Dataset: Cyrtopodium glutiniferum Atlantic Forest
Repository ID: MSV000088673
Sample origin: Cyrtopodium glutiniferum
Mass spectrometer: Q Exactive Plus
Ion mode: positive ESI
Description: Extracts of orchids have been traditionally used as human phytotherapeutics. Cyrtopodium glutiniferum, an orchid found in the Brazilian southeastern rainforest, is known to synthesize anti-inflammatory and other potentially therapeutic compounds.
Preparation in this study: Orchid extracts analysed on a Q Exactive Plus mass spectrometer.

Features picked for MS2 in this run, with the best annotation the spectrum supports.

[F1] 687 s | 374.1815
85.0292 <0.13> "C4H5O2+"
103.0551 <0.07> "C8H7+"
107.0500 <0.11> "C7H7O+"
135.0811 <0.09> "C9H11O+"
137.0600 <0.06> "C8H9O2+"
151.0394 <0.07> "C8H7O3+"
154.0628 <0.31> "C8H10O3+•"
155.0661 <0.04>
163.0758 <0.34> "C10H11O2+"
164.0790 <0.05>
167.0710 <0.06> "C9H11O3+"
180.0770 <0.09>
195.1022 <1.00> "C11H15O3+"
196.1055 <0.11>
Identity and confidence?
Ion C17H28NO8+, likely [M+NH4]+ of C17H24O8; structure open. Likely class: Organooxygen compounds.

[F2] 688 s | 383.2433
81.0707 <0.89> "C6H9+"
85.0292 <0.49>
93.0707 <0.58> "C7H9+"
95.0864 <0.56> "C7H11+"
105.0706 <0.63> "C8H9+"
107.0863 <0.70> "C8H11+"
109.1018 <0.75> "C8H13+"
119.0860 <0.63> "C9H11+"
121.1018 <0.53> "C9H13+"
127.1125 <0.55>
133.1019 <0.55> "C10H13+"
135.1173 <0.54> "C10H15+"
159.1171 <0.50> "C12H15+"
383.2449 <1.00> "precursor"
What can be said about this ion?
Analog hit: 1-methyl-4-(6-methylhept-5-en-2-yl)-2,3-dioxabicyclo[2.2.2]oct-5-ene | CC(C)=CCCC(C)C12C=CC(C)(CC1)OO2 | [M+H]+ | delta +146.0579 | +C6H10O4. Ion C21H35O6+, neutral C21H34O6. Treat the relationship as a lead only.

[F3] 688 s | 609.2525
70.0658 <0.01> "C4H8N+"
86.0971 <0.01> "C5H12N+"
88.0764 <0.05> "C4H10NO+"
107.0497 <0.01> "C7H7O+"
137.0603 <0.01> "C8H9O2+"
311.1488 <0.03>
393.1918 <0.01>
455.1891 <0.05>
456.1952 <0.01>
547.2523 <0.10> "C24H30F3N10O2+"
548.2572 <0.04>
549.2316 <0.03> "C23H28F3N10O3+"
550.2343 <0.01>
609.2531 <1.00> "precursor"
What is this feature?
Formula only (level 4): C25H31F3N10O5, [M+H]+.

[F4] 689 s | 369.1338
247.0758 <0.07> "C17H11O2+"
248.0834 <0.08>
265.0865 <0.19> "C17H13O3+"
266.0921 <0.07>
279.1021 <0.07> "C18H15O3+"
291.1021 <0.18>
293.0815 <0.09> "C18H13O4+"
294.0879 <0.09>
307.0967 <0.07>
309.1126 <0.20>
319.0974 <0.09> "C20H15O4+"
337.1079 <1.00> "C20H17O5+"
338.1118 <0.30>
369.1342 <0.99> "precursor"
Which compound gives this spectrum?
The ion is C21H21O6+.

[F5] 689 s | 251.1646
59.0501 <0.10> "C3H7O+"
67.0551 <0.26> "C5H7+"
79.0551 <0.16> "C6H7+"
81.0707 <0.81> "C6H9+"
91.0550 <0.11> "C7H7+"
93.0706 <0.14> "C7H9+"
95.0863 <0.10> "C7H11+"
105.0705 <0.10> "C8H9+"
107.0863 <0.13> "C8H11+"
109.0655 <0.14> "C7H9O+"
109.1018 <1.00> "C8H13+"
110.1053 <0.12>
125.0966 <0.12> "C8H13O+"
133.1016 <0.09> "C10H13+"
Annotation?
Ion C15H23O3+, likely [M+H]+ of C15H22O3; structure open.

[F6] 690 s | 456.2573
84.0817 <0.01>
128.0323 <0.01> "C3H7NNaO3+"
151.1123 <0.01> "C10H15O+"
209.1551 <0.03> "C13H21O2+"
351.2151 <0.20> "C18H32NaO5+"
352.2184 <0.04>
369.2255 <0.06>
370.2327 <0.01>
373.1847 <0.02> "C16H30NaO8+"
394.2574 <0.12> "C20H37NNaO5+"
395.2603 <0.03>
438.2478 <0.09> "C21H37NNaO7+"
439.2516 <0.02>
456.2584 <1.00> "precursor"
What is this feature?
Ion C21H39NNaO8+, likely [M+Na]+ of C21H39NO8; structure open.

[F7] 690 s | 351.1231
231.0809 <0.10> "C17H11O+"
248.0836 <0.10> "C17H12O2+•"
259.0762 <0.10> "C18H11O2+"
273.0917 <0.20> "C19H13O2+"
276.0787 <0.20> "C18H12O3+•"
289.0866 <0.11> "C19H13O3+"
290.0937 <0.20>
291.1015 <0.19>
301.0872 <0.13> "C20H13O3+"
304.0737 <0.17> "C19H12O4+•"
305.0804 <0.12>
319.0974 <0.83> "C20H15O4+"
320.1026 <0.33>
351.1236 <1.00> "precursor"
What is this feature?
The ion is C21H19O5+.

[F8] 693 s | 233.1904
93.0706 <0.15> "C7H9+"
95.0863 <0.09> "C7H11+"
105.0705 <0.39> "C8H9+"
107.0862 <0.11> "C8H11+"
119.0861 <0.22> "C9H11+"
131.0861 <0.08> "C10H11+"
135.1173 <0.09> "C10H15+"
145.1016 <0.09> "C11H13+"
147.1172 <1.00> "C11H15+"
148.1206 <0.14>
159.1175 <0.08> "C12H15+"
173.1329 <0.10> "C13H17+"
215.1801 <0.14> "C16H23+"
233.1906 <0.31> "precursor"
What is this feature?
The ion is C16H25O+.

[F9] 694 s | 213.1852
67.0551 <0.35> "C5H7+"
71.0500 <0.67> "C4H7O+"
81.0706 <0.49> "C6H9+"
83.0863 <0.36> "C6H11+"
88.0764 <0.71>
93.0705 <0.31> "C7H9+"
97.0656 <0.58> "C6H9O+"
97.1019 <0.41> "C7H13+"
107.0862 <0.32> "C8H11+"
109.1018 <1.00> "C8H13+"
121.1018 <0.43>
177.1642 <0.29> "C13H21+"
195.1385 <0.32>
195.1749 <0.40> "C13H23O+"
Identity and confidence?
Ion C13H25O2+, likely [M+H]+ of C13H24O2; structure open.

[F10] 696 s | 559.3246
83.0611 <0.19> "C4H7N2+"
84.0451 <0.23> "C4H6NO+"
86.0972 <1.00> "C5H12N+"
129.0664 <0.41> "C5H9N2O2+"
188.0711 <0.34> "C11H10NO2+"
196.1450 <0.40> "C10H18N3O+"
197.1293 <0.31> "C10H17N2O2+"
205.0977 <0.29> "C11H13N2O2+"
214.1555 <0.43> "C10H20N3O2+"
242.1505 <0.23> "C11H20N3O3+"
318.1820 <0.25> "C17H24N3O3+"
355.2349 <0.24> "C17H31N4O4+"
541.3143 <0.14>
559.3260 <0.36> "precursor"
Which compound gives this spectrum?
Ion C28H43N6O6+, likely [M+H]+ of C28H42N6O6; structure open.

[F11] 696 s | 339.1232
131.0498 <0.12> "C9H7O+"
137.0602 <1.00> "C8H9O2+"
138.0635 <0.11>
151.0395 <0.30> "C8H7O3+"
163.0759 <0.09> "C10H11O2+"
187.0758 <0.09> "C12H11O2+"
189.0552 <0.14> "C11H9O3+"
215.0708 <0.21> "C13H11O3+"
261.0917 <0.08> "C18H13O2+"
289.0869 <0.14> "C19H13O3+"
307.0960 <0.07>
321.1132 <0.43> "C20H17O4+"
322.1164 <0.14>
339.1243 <0.41> "precursor"
Annotation?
The ion is C20H19O5+.

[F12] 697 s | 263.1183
107.0496 <0.01> "C7H7O+"
120.0449 <0.02> "C7H6NO+"
121.0654 <0.04> "C8H9O+"
138.0917 <0.01>
144.0812 <0.13> "C10H10N+"
145.0850 <0.02>
146.0604 <0.04> "C9H8NO+"
169.0763 <0.01> "C11H9N2+"
222.1491 <0.01>
233.0817 <0.04>
234.0859 <0.01>
246.0924 <0.01> "C17H12NO+"
248.0952 <0.03> "C16H12N2O+•"
263.1186 <1.00> "precursor"
Best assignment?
Ion C17H15N2O+, likely [M+H]+ of C17H14N2O; structure open.
Possible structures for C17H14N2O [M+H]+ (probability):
- 2-(4,9-dihydro-3H-pyrido[3,4-b]indol-1-yl)phenol, Oc1ccccc1C1=NCCc2c1[nH]c1ccccc21: 0.18
- Oc1ccc(C2=NCCc3c2[nH]c2ccccc32)cc1 (in silico): 0.09
- something else: 0.73

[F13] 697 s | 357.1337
131.0497 <0.13> "C9H7O+"
137.0602 <1.00> "C8H9O2+"
138.0638 <0.10>
151.0394 <0.27> "C8H7O3+"
163.0756 <0.12> "C10H11O2+"
187.0760 <0.09> "C12H11O2+"
207.0658 <0.40> "C11H11O4+"
215.0707 <0.20> "C13H11O3+"
233.0815 <0.08> "C13H13O4+"
289.0878 <0.09> "C19H13O3+"
321.1136 <0.37> "C20H17O4+"
339.1239 <0.34> "C20H19O5+"
340.1283 <0.12>
357.1320 <0.23> "precursor"
Annotation?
Ion C20H21O6+, likely [M+H]+ of C20H20O6; structure open.

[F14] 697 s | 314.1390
91.0550 <0.06> "C7H7+"
103.0549 <0.02>
119.0498 <0.16> "C8H7O+"
121.0653 <0.02>
131.0499 <0.03>
137.0603 <0.17> "C8H9O2+"
147.0445 <1.00> "C9H7O2+"
148.0478 <0.11>
151.0758 <0.07> "C9H11O2+"
163.0759 <0.06> "C10H11O2+"
165.0553 <0.14> "C9H9O3+"
273.0880 <0.03>
283.0970 <0.04>
314.1382 <0.09> "precursor"
What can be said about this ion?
The ion is C18H20NO4+.

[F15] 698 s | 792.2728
70.0658 <0.02>
107.0499 <0.17> "C7H7O+"
121.0290 <1.00> "C7H5O2+"
122.0323 <0.06>
131.0495 <0.07> "C9H7O+"
137.0597 <0.06> "C8H9O2+"
139.0394 <0.16> "C7H7O3+"
155.0820 <0.02>
205.0481 <0.06>
219.0629 <0.03>
265.0710 <0.09>
283.0822 <0.35> "C13H15O7+"
284.0862 <0.02>
445.1355 <0.07> "C19H25O12+"
What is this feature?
Ion C37H46NO18+, likely [M+NH4]+ of C37H42O18; structure open.

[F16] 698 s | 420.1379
137.0598 <0.29> "C8H9O2+"
153.0550 <0.27> "C8H9O3+"
165.0551 <0.41> "C9H9O3+"
166.0593 <0.29>
167.0711 <0.31> "C9H11O3+"
180.0782 <0.28>
181.0500 <0.81> "C9H9O4+"
182.0536 <0.44> "C8H6F2N3+"
208.0733 <0.87>
209.0774 <0.71> "C15H10F+"
225.0762 <0.65> "C11H13O5+"
226.0818 <1.00> "C12H12F2O2+•"
227.0874 <0.67>
259.1336 <0.51> "C16H19O3+"
What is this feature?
C20H20F2N3O5+ fits the precursor and fragments; [M+H]+ of C20H19F2N3O5. Structure not assigned.

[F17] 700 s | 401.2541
69.0707 <0.38> "C5H9+"
81.0707 <0.40> "C6H9+"
93.0707 <0.21> "C7H9+"
95.0862 <0.56> "C7H11+"
105.0704 <0.21> "C8H9+"
107.0861 <0.20> "C8H11+"
109.1018 <0.43> "C8H13+"
119.0861 <0.23> "C9H11+"
123.1175 <0.20> "C9H15+"
133.1018 <0.16> "C10H13+"
147.1173 <0.30> "C11H15+"
203.1800 <0.35> "C15H23+"
221.1906 <1.00> "C15H25O+"
222.1939 <0.20>
What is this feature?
Ion C21H37O7+, likely [M+H]+ of C21H36O7; structure open.

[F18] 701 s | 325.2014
67.0551 <0.31> "C5H7+"
81.0707 <0.33> "C6H9+"
85.0292 <0.35> "C4H5O2+"
93.0705 <0.28> "C7H9+"
95.0498 <0.63> "C6H7O+"
95.0861 <0.33> "C7H11+"
107.0495 <0.36> "C7H7O+"
107.0861 <0.26> "C8H11+"
109.0653 <0.52> "C7H9O+"
123.0809 <0.37> "C8H11O+"
139.0757 <1.00> "C8H11O2+"
289.1802 <0.68>
307.1906 <0.74>
325.2009 <0.66> "precursor"
Best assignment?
The ion is C18H29O5+.

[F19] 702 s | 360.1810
104.0712 <0.36> "C4H10NO2+"
107.0497 <0.24> "C7H7O+"
119.0494 <0.16> "C8H7O+"
121.0651 <0.20> "C8H9O+"
133.0654 <0.20> "C9H9O+"
137.0600 <0.43> "C8H9O2+"
139.0756 <0.18> "C8H11O2+"
167.0707 <0.14> "C9H11O3+"
177.0554 <0.15> "C10H9O3+"
257.1179 <1.00> "C16H17O3+"
258.1217 <0.19>
307.1905 <0.19>
315.1441 <0.25>
360.1831 <0.28> "precursor"
What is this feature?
The ion is C20H26NO5+.

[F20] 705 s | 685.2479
107.0497 <0.07> "C7H7O+"
159.0425 <0.04> "C8H8NaO2+"
205.0477 <0.46> "C9H10NaO4+"
206.0513 <0.04>
218.0559 <0.12> "C10H11NaO4+•"
219.0612 <0.02>
232.0712 <0.18> "C11H13NaO4+•"
233.0763 <0.02>
245.0801 <0.05> "C12H14NaO4+"
249.0739 <0.06> "C11H14NaO5+"
445.1481 <0.12> "C21H26NaO9+"
459.1640 <0.15> "C22H28NaO9+"
460.1655 <0.04>
685.2490 <1.00> "precursor"
Identity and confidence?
Ion C33H42NaO14+, likely [M+Na]+ of C33H42O14; structure open.
